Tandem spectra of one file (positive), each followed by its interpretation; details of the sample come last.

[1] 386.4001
strong (>30%): 386.400 [C24H52NO2+ (precursor)]
medium (5-30%): 246.243 [C14H32NO2+]
weak (<5%): 64.978 78.910 80.948 228.233 [C14H30NO+] 230.767
Call: Ion formula C24H52NO2+; adduct and structure open. Likely class: Organonitrogen compounds. Confidence 0.99. RT = 4.4 min.
Ranked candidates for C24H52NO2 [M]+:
  0.35 didecyl-bis(2-hydroxyethyl)azanium, CCCCCCCCCC[N+](CCO)(CCO)CCCCCCCCCC
  0.11 didecyl-(2,3-dihydroxypropyl)-methylazanium, CCCCCCCCCC[N+](C)(CCCCCCCCCC)CC(O)CO
  0.54 other

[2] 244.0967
strong (>30%): 244.097 [C14H14NO3+ (precursor)]
medium (5-30%): 198.092 [C13H12NO+ (loss of CH2O2)] 226.087 [C14H12NO2+ (loss of H2O)]
weak (<5%): 62.933 81.070 [C6H9+] 83.086 95.086 109.994 126.909 198.989
Call: Ion formula C14H14NO3+; adduct and structure open. Confidence 1.00. RT = 0.9 min

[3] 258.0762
strong (>30%): 214.086 [C13H12NO2+ (loss of CO2)] 258.076 [C14H12NO4+ (precursor)]
medium (5-30%): 215.090
Call: Tentative composition C14H12NO4+. Confidence 0.80. RT = 0.4 min

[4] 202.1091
strong (>30%): 161.082 [C8H9N4+ (loss of C2H3N)]
medium (5-30%): 79.029 [C4H3N2+] 120.056 [C6H6N3+ (loss of C4H6N2)] 124.087 [C6H10N3+ (loss of C4H2N2)] 162.086 179.093 186.103 202.109 [C10H12N5+ (precursor)]
weak (<5%): 93.045 [C5H5N2+] 162.102 [C9H12N3+ (loss of CN2)]
Call: Ion formula C10H12N5+; adduct and structure open. Confidence 0.99. RT = 7.6 min

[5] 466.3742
strong (>30%): 57.070 [C4H9+] 71.086 [C5H11+] 73.029 [C3H5O2+] 89.060 133.086 239.149 [C10H23O6+]
medium (5-30%): 85.101 [C6H13+] 177.113 240.152 421.351 [C23H49O6+ (loss of CH3NO)]
Call: Ion C24H52NO7+, likely [M+NH4]+ of C24H48O7; structure open. Likely class: Carboxylic acids and derivatives. Confidence 0.90. RT = 5.1 min.
Ranked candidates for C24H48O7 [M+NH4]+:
  0.07 CCCCCCCCCCCCCC(=O)OCCOCCOCCOCCOCCO
  0.07 CCCCCCCCCCCCCOCCOCCOCCOCCOCCOC=O (in silico)
  0.04 CCCCCCCCCCCCOCCOCCOCCOCCOCCOC(C)=O
  0.82 other

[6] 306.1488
strong (>30%): 58.066 [C3H8N+] 306.148 [C20H20NO2+ (precursor)]
medium (5-30%): 84.081 [C5H10N+] 90.977 193.064 [C14H9O+] 217.101 [C17H13+ (loss of C3H7NO2)]
Call: Tentative composition C20H20NO2+. Confidence 0.57. RT = 2.4 min

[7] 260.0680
strong (>30%): 232.073 [C11H15KNO2+ (loss of CO)] 260.068 [C12H15KNO3+ (precursor)]
medium (5-30%): 101.060 [C5H9O2+] 196.097 [C10H14NO3+ (loss of C2HK)] 214.108 233.076 237.908
Call: Ion formula C12H15KNO3+; adduct and structure open. This ion alone may not settle the call. Confidence 0.90. RT = 0.6 min

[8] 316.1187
strong (>30%): 149.060 [C9H9O2+] 240.102 [C15H14NO2+ (loss of C2H4O3)]
medium (5-30%): 105.034 [C7H5O+] 150.063 241.106 272.128 [C16H18NO3+ (loss of CO2)] 316.118 [C17H18NO5+ (precursor)]
weak (<5%): 273.131
Call: Ion C17H18NO5+, likely [M+H]+ of C17H17NO5; structure open. Confidence 0.89. RT = 1.7 min

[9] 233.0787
strong (>30%): 233.079 [C11H14NaO4+ (precursor)]
medium (5-30%): 91.054 [C7H7+]
weak (<5%): 73.029 [C3H5O2+] 84.960 88.022 105.070 [C8H9+] 108.093 117.070 [C9H9+] 210.950 217.107
Call: Ion C11H14NaO4+, likely [M+Na]+ of C11H14O4; structure open. Confidence 0.93. RT = 3.0 min

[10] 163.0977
strong (>30%): 54.034 [C3H4N+] 81.045 [C4H5N2+ (loss of C4H6N2)] 82.053 105.034 122.071 [C6H8N3+ (loss of C2H3N)] 123.079 [C6H9N3+•] 163.098 [C8H11N4+ (precursor)]
medium (5-30%): 136.087 [C7H10N3+ (loss of HCN)] 140.082 147.092
Call: Ion formula C8H11N4+; adduct and structure open. Confidence 1.00. RT = 7.6 min

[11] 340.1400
strong (>30%): 164.107 [C10H14NO+] 192.102 [C11H14NO2+] 278.140 [C15H20NO4+ (loss of CH2O3)] 322.128 [C16H20NO6+ (loss of H2O)]
medium (5-30%): 87.044 [C4H7O2+] 115.039 [C5H7O3+] 193.106 246.112 [C14H16NO3+ (loss of C2H6O4)] 279.141 340.139 [C16H22NO7+ (precursor)]
Call: Tentative composition C16H22NO7+. Confidence 0.65. RT = 0.4 min

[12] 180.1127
strong (>30%): 138.102 [C7H12N3+ (loss of C2H2O)] 180.113 [C9H14N3O+ (precursor)]
medium (5-30%): 59.061 [C2H7N2+] 97.076 [C5H9N2+ (loss of C4H5NO)] 121.065 [C8H9O+ (loss of CH5N3)] 121.076 [C7H9N2+ (loss of C2H5NO)] 137.082 139.086 [C7H11N2O+ (loss of C2H3N)] 139.097 162.102 [C9H12N3+ (loss of H2O)]
Call: Tentative composition C9H14N3O+. Confidence 0.79. RT = 7.7 min

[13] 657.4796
strong (>30%): 59.050 [C3H7O+]
medium (5-30%): 57.034 [C3H5O+] 117.091 [C6H13O2+] 175.133 [C9H19O3+]
Call: C33H68O12, seen as [M+H]+; assigned to PPG (11), CC(O)COC(C)COC(C)COC(C)COC(C)COC(C)COC(C)COC(C)COC(C)COC(C)COC(C)CO. Likely class: Organooxygen compounds. Confidence 0.92. RT = 3.7 min.
Ranked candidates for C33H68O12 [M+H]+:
  0.92 PPG (11), CC(O)COC(C)COC(C)COC(C)COC(C)COC(C)COC(C)COC(C)COC(C)COC(C)COC(C)CO
  0.08 other

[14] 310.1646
strong (>30%): 73.029 [C3H5O2+] 101.023 [C4H5O3+] 129.055 [C6H9O3+] 246.112 [C14H16NO3+ (loss of C2H8O2)] 292.154 [C16H22NO4+ (loss of H2O)]
medium (5-30%): 89.060 [C4H9O2+] 133.086 [C6H13O3+] 164.107 [C10H14NO+] 293.157 310.164 [C16H24NO5+ (precursor)]
Call: Ion formula C16H24NO5+; adduct and structure open. Confidence 0.99. RT = 1.5 min

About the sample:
Organism or sample type: Homo sapiens
Acquired on: Q Exactive
Extract: ethanol-water (9:1)
Method: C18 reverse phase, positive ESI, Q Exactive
Run type: standard
